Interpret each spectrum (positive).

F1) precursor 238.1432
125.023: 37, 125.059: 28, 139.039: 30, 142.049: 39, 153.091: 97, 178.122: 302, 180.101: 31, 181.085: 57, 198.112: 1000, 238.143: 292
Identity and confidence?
Composition C13H20NO3+; not identified further. Confidence 1.00. RT = 4.9 min.
Annotated peaks: m/z 153.091 C9H13O2+ loss of C4H7NO | m/z 178.122 C11H16NO+ loss of C2H4O2 | m/z 181.085 C10H13O3+ loss of C3H7N | m/z 198.112 C10H16NO3+ loss of C3H4 | m/z 238.143 precursor

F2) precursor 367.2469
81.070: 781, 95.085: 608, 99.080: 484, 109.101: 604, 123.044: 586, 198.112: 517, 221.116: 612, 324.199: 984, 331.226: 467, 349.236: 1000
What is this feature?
Ion C21H35O5+, likely [M+H]+ of C21H34O5; structure open. Confidence 0.94. RT = 4.8 min.
Annotated peaks: m/z 81.070 C6H9+ | m/z 95.085 C7H11+ | m/z 99.080 C6H11O+ | m/z 109.101 C8H13+ | m/z 123.044 C7H7O2+ | m/z 221.116 C13H17O3+ | m/z 331.226 C21H31O3+ loss of 2 H2O | m/z 349.236 C21H33O4+ loss of H2O

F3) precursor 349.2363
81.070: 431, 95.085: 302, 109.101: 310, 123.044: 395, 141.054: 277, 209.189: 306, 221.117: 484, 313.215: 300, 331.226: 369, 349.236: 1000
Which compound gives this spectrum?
Composition C21H33O4+; not identified further. Confidence 1.00. RT = 4.8 min.
Annotated peaks: m/z 81.070 C6H9+ | m/z 95.085 C7H11+ | m/z 109.101 C8H13+ | m/z 123.044 C7H7O2+ | m/z 141.054 C7H9O3+ | m/z 209.189 C14H25O+ | m/z 221.117 C13H17O3+ | m/z 313.215 C21H29O2+ loss of 2 H2O | m/z 331.226 C21H31O3+ loss of H2O | m/z 349.236 precursor

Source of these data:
Organism: Alternaria
Mass spectrometer: Q Exactive
Preparation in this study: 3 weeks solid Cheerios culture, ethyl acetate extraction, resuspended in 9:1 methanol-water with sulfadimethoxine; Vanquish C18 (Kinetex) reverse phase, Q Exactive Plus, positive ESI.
Material: fungal culture extract
Time: 3 weeks
Method: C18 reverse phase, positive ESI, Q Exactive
Extract: ethyl acetate
Data set: Chemical and Genetic Fungal Diversity
Tags: LCMS, ALTERNARIA
